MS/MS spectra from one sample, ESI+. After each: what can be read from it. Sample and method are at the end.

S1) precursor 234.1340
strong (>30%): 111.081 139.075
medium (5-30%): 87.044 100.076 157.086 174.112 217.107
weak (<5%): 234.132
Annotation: Ion C10H20NO5+, likely [M+NH4]+ of C10H16O5; structure open. Confidence 0.95. RT 184 s.
Annotated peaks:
87.044: C4H7O2+ (C6H13NO3 lost)
111.081: C7H11O+ (C3H9NO4 lost)
139.075: C8H11O2+ (C2H9NO3 lost)
157.086: C8H13O3+ (C2H7NO2 lost)
174.112: C8H16NO3+ (C2H4O2 lost)
217.107: C10H17O5+ (NH3 lost)
234.132: precursor

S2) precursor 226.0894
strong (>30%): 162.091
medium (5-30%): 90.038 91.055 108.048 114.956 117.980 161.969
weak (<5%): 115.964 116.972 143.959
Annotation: Ion C11H16NO2S+, likely [M+H]+ of C11H15NO2S; structure open. Likely class: Benzene and substituted derivatives. Confidence 0.97. RT 187 s.
Annotated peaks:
90.038: C3H8NS+ (C8H8O2 lost)
91.055: C7H7+ (C4H9NO2S lost)
108.048: C3H10NOS+ (C8H6O lost)
162.091: C10H12NO+ (CH4OS lost)

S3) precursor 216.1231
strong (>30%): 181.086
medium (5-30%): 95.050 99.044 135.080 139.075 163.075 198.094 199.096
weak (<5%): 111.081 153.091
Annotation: Composition C10H18NO4+; not identified further. Confidence 1.00. RT 188 s.
Annotated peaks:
95.050: C6H7O+ (C4H11NO3 lost)
99.044: C5H7O2+ (C5H11NO2 lost)
135.080: C9H11O+ (CH7NO3 lost)
139.075: C8H11O2+ (C2H7NO2 lost)
153.091: C9H13O2+ (CH5NO2 lost)
163.075: C10H11O2+ (2 H2O + NH3 lost)
181.086: C10H13O3+ (H2O + NH3 lost)
199.096: C10H15O4+ (NH3 lost)

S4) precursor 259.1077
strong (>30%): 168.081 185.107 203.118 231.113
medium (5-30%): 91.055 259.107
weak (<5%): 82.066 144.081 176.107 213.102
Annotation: Ion C14H15N2O3+, likely [M+H]+ of C14H14N2O3; structure open. Confidence 0.72. RT 192 s.
Annotated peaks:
91.055: C7H7+ (C7H8N2O3 lost)
168.081: C12H10N+ (C2H5NO3 lost)
176.107: C11H14NO+ (C3HNO2 lost)
185.107: C12H13N2+ (C2H2O3 lost)
203.118: C12H15N2O+ (C2O2 lost)
213.102: C13H13N2O+ (CH2O2 lost)
231.113: C13H15N2O2+ (CO lost)
259.107: precursor
Ranked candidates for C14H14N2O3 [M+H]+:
O=C1NC(=Cc2ccccc2)C(=O)N2CC(O)CC12 (in silico), p=0.19
O=C1C(=Cc2ccccc2)NC(=O)C2(O)CCCN12, p=0.04
other, p=0.77

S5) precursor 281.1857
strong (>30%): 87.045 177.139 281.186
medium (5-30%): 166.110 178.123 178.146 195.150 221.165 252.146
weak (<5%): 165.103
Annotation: Ion C15H25N2O3+, likely [M+H]+ of C15H24N2O3; structure open. Likely class: Benzene and substituted derivatives. Confidence 0.94. RT 192 s.
Annotated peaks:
87.045: C4H7O2+ (C11H18N2O lost)
165.103: C9H13N2O+ (C6H12O2 lost)
177.139: C11H17N2+ (C4H8O3 lost)
178.123: C11H16NO+ (C4H9NO2 lost)
178.146: C8H20NO3+ (C7H5N lost)
195.150: C11H19N2O+ (C4H6O2 lost)
221.165: C13H21N2O+ (C2H4O2 lost)
281.186: precursor

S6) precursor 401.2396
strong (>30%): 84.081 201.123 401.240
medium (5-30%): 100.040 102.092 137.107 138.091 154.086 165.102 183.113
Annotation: C18H32N4O6, [M+H]+: Bisucaberin or an isomer (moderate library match). O=C1CCC(=O)N(O)CCCCCNC(=O)CCC(=O)N(O)CCCCCN1. Belongs to Phenylpropanoids and polyketides / Macrolactams. RT 199 s.
Annotated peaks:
84.081: C5H10N+
100.040: C4H6NO2+
102.092: C5H12NO+
137.107: C8H13N2+
138.091: C8H12NO+
154.086: C8H12NO2+
165.102: C9H13N2O+
183.113: C9H15N2O2+
201.123: C9H17N2O3+
401.240: precursor

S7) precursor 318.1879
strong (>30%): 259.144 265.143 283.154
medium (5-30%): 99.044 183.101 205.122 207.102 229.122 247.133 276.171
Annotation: Composition C15H28NO6+; not identified further. Confidence 0.96. RT 203 s.
Annotated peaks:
99.044: C5H7O2+
183.101: C10H15O3+ (C5H13NO3 lost)
205.122: C13H17O2+ (C2H11NO4 lost)
207.102: C12H15O3+ (C3H13NO3 lost)
229.122: C15H17O2+ (H11NO4 lost)
247.133: C15H19O3+ (H9NO3 lost)
265.143: C15H21O4+ (2 H2O + NH3 lost)
283.154: C15H23O5+ (H2O + NH3 lost)

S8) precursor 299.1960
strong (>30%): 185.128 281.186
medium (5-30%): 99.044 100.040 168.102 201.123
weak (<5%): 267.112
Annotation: Formula only (level 4): C15H26N2O4, [M+H]+. RT 204 s.
Annotated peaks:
99.044: C5H7O2+
100.040: C4H6NO2+ (C11H21NO2 lost)
168.102: C9H14NO2+ (C6H13NO2 lost)
185.128: C9H17N2O2+ (C6H10O2 lost)
201.123: C9H17N2O3+ (C6H10O lost)
281.186: C15H25N2O3+ (H2O lost)

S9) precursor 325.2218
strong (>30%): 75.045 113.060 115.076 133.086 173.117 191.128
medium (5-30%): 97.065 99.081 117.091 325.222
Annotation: Ion C15H33O7+, likely [M+H]+ of C15H32O7; structure open. Confidence 0.97. RT 208 s.
Annotated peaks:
75.045: C3H7O2+
97.065: C6H9O+
99.081: C6H11O+
113.060: C6H9O2+
115.076: C6H11O2+
117.091: C6H13O2+
133.086: C6H13O3+ (C9H20O4 lost)
173.117: C9H17O3+ (C6H16O4 lost)
191.128: C9H19O4+ (C6H14O3 lost)
325.222: precursor
Ranked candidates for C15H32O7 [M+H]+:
CC(O)COCC(COCC(C)OCC(C)O)OCC(C)O, p=0.12
CC(O)COC(C)COCC(O)COC(C)COC(C)CO, p=0.05
other, p=0.83

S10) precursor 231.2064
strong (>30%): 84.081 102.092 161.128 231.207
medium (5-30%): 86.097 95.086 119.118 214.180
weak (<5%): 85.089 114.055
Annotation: Ion C12H27N2O2+, likely [M+H]+ of C12H26N2O2; structure open. Likely class: Fatty Acyls. Confidence 0.95. RT 209 s.
Annotated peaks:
84.081: C5H10N+ (C7H17NO2 lost)
86.097: C5H12N+ (C7H15NO2 lost)
95.086: C7H11+ (C5H16N2O2 lost)
102.092: C5H12NO+ (C7H15NO lost)
114.055: C5H8NO2+ (C7H19N lost)
119.118: C5H15N2O+ (C7H12O lost)
161.128: C7H17N2O2+ (C5H10 lost)
214.180: C12H24NO2+ (NH3 lost)
231.207: precursor
Ranked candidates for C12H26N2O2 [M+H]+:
CCCCCCC(=O)N(O)CCCCCN (in silico), p=0.18
other, p=0.82

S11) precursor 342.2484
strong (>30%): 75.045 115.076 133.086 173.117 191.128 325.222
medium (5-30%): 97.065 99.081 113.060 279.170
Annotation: Ion C15H36NO7+, likely [M+NH4]+ of C15H32O7; structure open. Confidence 0.99. RT 210 s.
Annotated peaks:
75.045: C3H7O2+
97.065: C6H9O+
99.081: C6H11O+
113.060: C6H9O2+
115.076: C6H11O2+
133.086: C6H13O3+
173.117: C9H17O3+ (C6H19NO4 lost)
325.222: C15H33O7+ (NH3 lost)
Ranked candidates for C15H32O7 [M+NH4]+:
CC(O)COCC(COCC(C)OCC(C)O)OCC(C)O, p=0.12
other, p=0.88

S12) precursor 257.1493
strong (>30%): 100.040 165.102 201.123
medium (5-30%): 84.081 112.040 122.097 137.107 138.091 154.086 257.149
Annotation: Ion C12H21N2O4+, likely [M+H]+ of C12H20N2O4; structure open. Confidence 0.96. RT 211 s.
Annotated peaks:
84.081: C5H10N+ (C7H11NO4 lost)
100.040: C4H6NO2+ (C8H15NO2 lost)
112.040: C5H6NO2+ (C7H15NO2 lost)
122.097: C8H12N+ (C4H9NO4 lost)
137.107: C8H13N2+ (C4H8O4 lost)
138.091: C8H12NO+ (C4H9NO3 lost)
154.086: C8H12NO2+ (C4H9NO2 lost)
165.102: C9H13N2O+ (C3H8O3 lost)
201.123: C9H17N2O3+ (C3H4O lost)
257.149: precursor
Ranked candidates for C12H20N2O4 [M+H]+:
CCC(=O)N(O)CCCCCN1C(=O)CCC1=O (in silico), p=0.14
other, p=0.86

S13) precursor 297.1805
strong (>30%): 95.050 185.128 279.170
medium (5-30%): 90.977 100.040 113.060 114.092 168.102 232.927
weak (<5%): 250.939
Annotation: Ion C15H25N2O4+, likely [M+H]+ of C15H24N2O4; structure open. Confidence 0.86. RT 211 s.
Annotated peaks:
95.050: C6H7O+
100.040: C4H6NO2+ (C11H19NO2 lost)
113.060: C6H9O2+ (C9H16N2O2 lost)
114.092: C6H12NO+ (C9H13NO3 lost)
168.102: C9H14NO2+ (C6H11NO2 lost)
185.128: C9H17N2O2+ (C6H8O2 lost)
279.170: C15H23N2O3+ (H2O lost)

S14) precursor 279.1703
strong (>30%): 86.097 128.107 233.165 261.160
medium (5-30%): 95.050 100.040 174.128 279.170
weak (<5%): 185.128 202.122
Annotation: Composition C15H23N2O3+; not identified further. Confidence 0.99. Possibly an in-source product of S13. RT 212 s.
Annotated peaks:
86.097: C5H12N+ (C10H11NO3 lost)
95.050: C6H7O+ (C9H16N2O2 lost)
100.040: C4H6NO2+ (C11H17NO lost)
128.107: C7H14NO+ (C8H9NO2 lost)
174.128: C12H16N+ (C3H7NO3 lost)
185.128: C9H17N2O2+ (C6H6O lost)
202.122: C13H16NO+ (C2H7NO2 lost)
233.165: C14H21N2O+ (CH2O2 lost)
261.160: C15H21N2O2+ (H2O lost)
279.170: precursor

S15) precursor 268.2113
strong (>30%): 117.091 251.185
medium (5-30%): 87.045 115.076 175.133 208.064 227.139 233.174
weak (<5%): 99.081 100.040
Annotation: Ion C12H30NO5+, likely [M+NH4]+ of C12H26O5; structure open. Likely class: Organooxygen compounds. Confidence 0.97. RT 219 s.
Annotated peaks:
87.045: C4H7O2+ (C8H23NO3 lost)
99.081: C6H11O+ (C6H19NO4 lost)
115.076: C6H11O2+ (C6H19NO3 lost)
117.091: C6H13O2+ (C6H17NO3 lost)
175.133: C9H19O3+ (C3H11NO2 lost)
233.174: C12H25O4+ (H2O + NH3 lost)
251.185: C12H27O5+ (NH3 lost)
Ranked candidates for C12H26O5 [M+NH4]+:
3-[3-[3-(3-hydroxypropoxy)propoxy]propoxy]propan-1-ol, OCCCOCCCOCCCOCCCO, p=0.22
CC(O)COCC(C)OC(C)COCC(C)O, p=0.10
CC(O)COC(C)COCC(C)OCC(C)O, p=0.03
other, p=0.65

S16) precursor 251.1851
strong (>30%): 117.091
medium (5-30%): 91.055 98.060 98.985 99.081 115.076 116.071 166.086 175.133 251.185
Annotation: Ion C12H27O5+, likely [M+H]+ of C12H26O5; structure open. Likely class: Organooxygen compounds. Confidence 0.96. RT 222 s.
Annotated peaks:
91.055: C7H7+ (C5H20O5 lost)
99.081: C6H11O+ (C6H16O4 lost)
115.076: C6H11O2+ (C6H16O3 lost)
117.091: C6H13O2+ (C6H14O3 lost)
175.133: C9H19O3+ (C3H8O2 lost)
251.185: precursor
Ranked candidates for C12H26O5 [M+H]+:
CC(O)COCC(C)OC(C)COCC(C)O, p=0.29
Tetrapropylene glycol, CC(O)COC(C)COC(C)COC(C)CO, p=0.18
CC(O)COC(C)COCC(C)OCC(C)O, p=0.17
1-[2-[2-(2-hydroxypropoxy)propoxy]propoxy]propan-2-ol, CC(O)COCC(C)OCC(C)OCC(C)O, p=0.09
3-[3-[3-(3-hydroxypropoxy)propoxy]propoxy]propan-1-ol, OCCCOCCCOCCCOCCCO, p=0.09
other, p=0.18

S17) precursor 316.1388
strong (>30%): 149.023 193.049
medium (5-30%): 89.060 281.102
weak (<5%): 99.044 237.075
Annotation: Ion C14H22NO7+, likely [M+NH4]+ of C14H18O7; structure open. Likely class: Benzene and substituted derivatives. Confidence 1.00. RT 222 s.
Annotated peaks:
89.060: C4H9O2+
149.023: C8H5O3+ (C6H17NO4 lost)
237.075: C12H13O5+ (C2H9NO2 lost)
281.102: C14H17O6+ (H2O + NH3 lost)
Ranked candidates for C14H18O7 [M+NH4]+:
4-[2-[2-(2-hydroxyethoxy)ethoxy]ethoxycarbonyl]benzoic acid, O=C(O)c1ccc(C(=O)OCCOCCOCCO)cc1, p=0.08
2-[2-[2-(2-hydroxyethoxy)ethoxy]ethoxycarbonyl]benzoic acid, O=C(O)c1ccccc1C(=O)OCCOCCOCCO, p=0.07
O=C(OCCO)c1ccccc1C(=O)OCCOCCO (in silico), p=0.04
other, p=0.81

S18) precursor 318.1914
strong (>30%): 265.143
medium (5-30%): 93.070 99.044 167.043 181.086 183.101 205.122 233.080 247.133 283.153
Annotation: Ion C15H28NO6+, likely [M+NH4]+ of C15H24O6; structure open. Confidence 0.96. RT 225 s.
Annotated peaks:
93.070: C7H9+
99.044: C5H7O2+
183.101: C10H15O3+ (C5H13NO3 lost)
205.122: C13H17O2+ (C2H11NO4 lost)
247.133: C15H19O3+ (H9NO3 lost)
265.143: C15H21O4+ (2 H2O + NH3 lost)
283.153: C15H23O5+ (H2O + NH3 lost)

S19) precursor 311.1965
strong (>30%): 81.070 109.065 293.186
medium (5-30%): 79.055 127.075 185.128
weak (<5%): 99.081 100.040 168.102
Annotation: Ion C16H27N2O4+, likely [M+H]+ of C16H26N2O4; structure open. Confidence 0.73. RT 227 s.
Annotated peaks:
79.055: C6H7+
81.070: C6H9+
109.065: C7H9O+
127.075: C7H11O2+ (C9H16N2O2 lost)
185.128: C9H17N2O2+ (C7H10O2 lost)
293.186: C16H25N2O3+ (H2O lost)

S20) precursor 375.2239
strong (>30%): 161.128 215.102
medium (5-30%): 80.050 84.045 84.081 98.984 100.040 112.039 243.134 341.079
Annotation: Ion C16H31N4O6+, likely [M+H]+ of C16H30N4O6; structure open. Confidence 0.97. RT 227 s.
Annotated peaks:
80.050: C5H6N+
84.045: C4H6NO+
84.081: C5H10N+
100.040: C4H6NO2+
112.039: C5H6NO2+
161.128: C7H17N2O2+
215.102: C9H15N2O4+ (C7H16N2O2 lost)
243.134: C11H19N2O4+ (C5H12N2O2 lost)

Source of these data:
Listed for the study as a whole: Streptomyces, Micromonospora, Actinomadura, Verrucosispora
Mass spectrometer: Q Exactive
Preparation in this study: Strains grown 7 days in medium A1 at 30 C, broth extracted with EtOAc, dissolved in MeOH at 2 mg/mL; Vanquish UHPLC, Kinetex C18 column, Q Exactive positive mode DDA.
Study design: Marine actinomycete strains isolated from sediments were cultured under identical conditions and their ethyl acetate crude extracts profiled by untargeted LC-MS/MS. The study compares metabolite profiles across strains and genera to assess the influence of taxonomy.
Material: bacterial culture crude extract
Medium: medium A1
Extract: ethyl acetate
Method: Q Exactive, C18, positive mode
Time: 7 days
Strain: PTE-009
Project: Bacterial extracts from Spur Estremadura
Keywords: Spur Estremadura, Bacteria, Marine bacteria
